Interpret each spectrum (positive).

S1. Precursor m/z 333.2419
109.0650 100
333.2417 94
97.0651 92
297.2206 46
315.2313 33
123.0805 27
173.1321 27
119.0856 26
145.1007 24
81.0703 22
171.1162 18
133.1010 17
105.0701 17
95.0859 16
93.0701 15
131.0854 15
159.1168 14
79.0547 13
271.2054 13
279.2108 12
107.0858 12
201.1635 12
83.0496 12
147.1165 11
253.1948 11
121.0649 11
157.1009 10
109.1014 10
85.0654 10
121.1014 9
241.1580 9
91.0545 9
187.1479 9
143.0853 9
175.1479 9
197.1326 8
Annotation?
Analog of Algestone (CC(=O)C1(O)C(O)CC2C3CC=C4CC(=O)CCC4(C)C3CCC21C); mass difference -13.9793, +H2 -O. Likely C21H32O3, observed as [M+H]+. Likely change: a carbonyl reduced to CH2. The scaffold is a hypothesis. Collision energy 27.5.
Peak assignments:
333.2417 C21H33O3+ (precursor)
315.2313 C21H31O2+ (loss of H2O)
297.2206 C21H29O+ (loss of 2 H2O)
279.2108 C21H27+ (loss of 3 H2O)
201.1635 C15H21+ (loss of C6H12O3)
173.1321 C13H17+ (loss of C8H16O3)
171.1162 C13H15+ (loss of C8H18O3)
159.1168 C12H15+ (loss of C9H18O3)
157.1009 C12H13+ (loss of C9H20O3)
147.1165 C11H15+ (loss of C10H18O3)
145.1007 C11H13+ (loss of C10H20O3)
143.0853 C11H11+ (loss of C10H22O3)
133.1010 C10H13+
131.0854 C10H11+
123.0805 C8H11O+
121.0649 C8H9O+
119.0856 C9H11+
109.1014 C8H13+
109.0650 C7H9O+
107.0858 C8H11+
105.0701 C8H9+
97.0651 C6H9O+
95.0859 C7H11+
93.0701 C7H9+
85.0654 C5H9O+
83.0496 C5H7O+
81.0703 C6H9+
79.0547 C6H7+

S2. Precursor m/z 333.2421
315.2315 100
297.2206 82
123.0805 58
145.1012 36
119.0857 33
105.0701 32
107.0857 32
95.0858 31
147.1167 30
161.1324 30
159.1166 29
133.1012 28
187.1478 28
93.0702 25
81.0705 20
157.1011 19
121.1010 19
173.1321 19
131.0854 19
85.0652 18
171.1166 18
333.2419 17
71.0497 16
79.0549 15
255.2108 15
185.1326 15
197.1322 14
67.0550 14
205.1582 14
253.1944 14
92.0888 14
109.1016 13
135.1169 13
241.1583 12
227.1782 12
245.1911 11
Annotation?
Tentative: Alfaxalone (C21H32O3, [M+H]+), CC(=O)C1CCC2C3CCC4CC(O)CCC4(C)C3C(=O)CC12C, or a close isomer. Class: Steroids and steroid derivatives. Collision energy 27.5.
Peak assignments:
333.2419 C21H33O3+ (precursor)
315.2315 C21H31O2+ (loss of H2O)
297.2206 C21H29O+ (loss of 2 H2O)
255.2108 C19H27+ (loss of C2H6O3)
185.1326 C14H17+ (loss of C7H16O3)
173.1321 C13H17+ (loss of C8H16O3)
171.1166 C13H15+ (loss of C8H18O3)
159.1166 C12H15+ (loss of C9H18O3)
157.1011 C12H13+ (loss of C9H20O3)
147.1167 C11H15+ (loss of C10H18O3)
145.1012 C11H13+ (loss of C10H20O3)
135.1169 C10H15+ (loss of C11H18O3)
133.1012 C10H13+
131.0854 C10H11+
123.0805 C8H11O+
121.1010 C9H13+
119.0857 C9H11+
109.1016 C8H13+
107.0857 C8H11+
105.0701 C8H9+
95.0858 C7H11+
93.0702 C7H9+
85.0652 C5H9O+
81.0705 C6H9+
79.0549 C6H7+
71.0497 C4H7O+
67.0550 C5H7+

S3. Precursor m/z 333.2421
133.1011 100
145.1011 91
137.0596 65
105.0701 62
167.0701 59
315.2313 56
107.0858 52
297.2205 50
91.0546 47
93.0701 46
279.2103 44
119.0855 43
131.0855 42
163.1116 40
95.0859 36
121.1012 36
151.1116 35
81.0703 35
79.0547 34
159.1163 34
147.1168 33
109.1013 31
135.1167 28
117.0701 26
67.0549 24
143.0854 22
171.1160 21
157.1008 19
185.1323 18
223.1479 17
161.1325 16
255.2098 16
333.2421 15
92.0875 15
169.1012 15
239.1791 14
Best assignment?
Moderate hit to Alfaxalone, CC(=O)C1CCC2C3CCC4CC(O)CCC4(C)C3C(=O)CC12C; C21H32O3 as [M+H]+. The formula is firmer than the structure. (Lipids and lipid-like molecules / Steroids and steroid derivatives). Collision energy 27.5.
Peak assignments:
333.2421 C21H33O3+ (precursor)
315.2313 C21H31O2+ (loss of H2O)
297.2205 C21H29O+ (loss of 2 H2O)
279.2103 C21H27+ (loss of 3 H2O)
185.1323 C14H17+ (loss of C7H16O3)
171.1160 C13H15+ (loss of C8H18O3)
159.1163 C12H15+ (loss of C9H18O3)
157.1008 C12H13+ (loss of C9H20O3)
151.1116 C10H15O+ (loss of C11H18O2)
147.1168 C11H15+ (loss of C10H18O3)
145.1011 C11H13+ (loss of C10H20O3)
143.0854 C11H11+ (loss of C10H22O3)
135.1167 C10H15+ (loss of C11H18O3)
133.1011 C10H13+
131.0855 C10H11+
121.1012 C9H13+
119.0855 C9H11+
117.0701 C9H9+
109.1013 C8H13+
107.0858 C8H11+
105.0701 C8H9+
95.0859 C7H11+
93.0701 C7H9+
91.0546 C7H7+
81.0703 C6H9+
79.0547 C6H7+
67.0549 C5H7+

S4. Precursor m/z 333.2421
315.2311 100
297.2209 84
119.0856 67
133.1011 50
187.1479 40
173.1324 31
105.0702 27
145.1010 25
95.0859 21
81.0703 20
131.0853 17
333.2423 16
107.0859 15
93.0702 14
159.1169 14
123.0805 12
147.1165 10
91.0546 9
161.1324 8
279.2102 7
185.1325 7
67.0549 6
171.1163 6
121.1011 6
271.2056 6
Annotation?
C21H33O3+; most likely C21H32O3 as [M+H]+. No structure assigned. Collision energy 27.5.
Peak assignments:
333.2423 C21H33O3+ (precursor)
315.2311 C21H31O2+ (loss of H2O)
297.2209 C21H29O+ (loss of 2 H2O)
279.2102 C21H27+ (loss of 3 H2O)
271.2056 C19H27O+ (loss of C2H6O2)
187.1479 C14H19+ (loss of C7H14O3)
185.1325 C14H17+ (loss of C7H16O3)
173.1324 C13H17+ (loss of C8H16O3)
171.1163 C13H15+ (loss of C8H18O3)
161.1324 C12H17+ (loss of C9H16O3)
159.1169 C12H15+ (loss of C9H18O3)
147.1165 C11H15+ (loss of C10H18O3)
145.1010 C11H13+ (loss of C10H20O3)
133.1011 C10H13+
131.0853 C10H11+
123.0805 C8H11O+
121.1011 C9H13+
119.0856 C9H11+
107.0859 C8H11+
105.0702 C8H9+
95.0859 C7H11+
93.0702 C7H9+
91.0546 C7H7+
81.0703 C6H9+
67.0549 C5H7+
Ranked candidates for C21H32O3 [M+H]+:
0.17 Alfaxalone, CC(=O)C1CCC2C3CCC4CC(O)CCC4(C)C3C(=O)CC12C
0.07 CC(=O)C1CCC2C3CCC4CC(O)CCC4(C)C3C3OC3C12C
0.03 5beta-dihydrodeoxycorticosterone, CC12CCC(=O)CC1CCC1C2CCC2(C)C(C(=O)CO)CCC12
0.73 not listed

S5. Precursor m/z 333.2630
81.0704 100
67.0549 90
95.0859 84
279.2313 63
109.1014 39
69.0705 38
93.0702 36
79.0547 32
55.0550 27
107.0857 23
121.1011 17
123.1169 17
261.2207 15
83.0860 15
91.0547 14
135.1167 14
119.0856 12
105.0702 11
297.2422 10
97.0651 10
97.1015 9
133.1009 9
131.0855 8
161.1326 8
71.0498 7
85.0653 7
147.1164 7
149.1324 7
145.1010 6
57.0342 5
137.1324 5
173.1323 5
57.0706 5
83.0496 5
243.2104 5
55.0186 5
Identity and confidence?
C18H37O5+; most likely C18H36O5 as [M+H]+. No structure assigned. Class: Fatty Acyls. Collision energy 27.5.
Peak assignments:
297.2422 C18H33O3+ (loss of 2 H2O)
279.2313 C18H31O2+ (loss of 3 H2O)
261.2207 C18H29O+ (loss of H8O4)
243.2104 C18H27+ (loss of H10O5)
173.1323 C13H17+ (loss of C5H20O5)
161.1326 C12H17+ (loss of C6H20O5)
149.1324 C11H17+ (loss of C7H20O5)
147.1164 C11H15+ (loss of C7H22O5)
145.1010 C11H13+ (loss of C7H24O5)
137.1324 C10H17+ (loss of C8H20O5)
135.1167 C10H15+ (loss of C8H22O5)
133.1009 C10H13+
131.0855 C10H11+
123.1169 C9H15+
121.1011 C9H13+
119.0856 C9H11+
109.1014 C8H13+
107.0857 C8H11+
105.0702 C8H9+
97.1015 C7H13+
97.0651 C6H9O+
95.0859 C7H11+
93.0702 C7H9+
91.0547 C7H7+
85.0653 C5H9O+
83.0860 C6H11+
83.0496 C5H7O+
81.0704 C6H9+
79.0547 C6H7+
71.0498 C4H7O+
69.0705 C5H9+
67.0549 C5H7+
57.0706 C4H9+
57.0342 C3H5O+
55.0550 C4H7+
55.0186 C3H3O+
Ranked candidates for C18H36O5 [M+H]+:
0.05 CCCCCC(O)C(O)CC(O)CCCCCCCCC(=O)O (in silico)
0.04 9,10,13-trihydroxystearic acid, CCCCCC(O)CCC(O)C(O)CCCCCCCC(=O)O
0.03 9,12,13-trihydroxyoctadecanoic acid, CCCCCC(O)C(O)CCC(O)CCCCCCCC(=O)O (in silico)
0.88 not listed

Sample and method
Species named by the depositors: Crataegus pinnatifida
Mass spectrometer: Q Exactive
Project: Reference metabolome of Crataegus pinnatifida, several tissues, redundant spectra removed
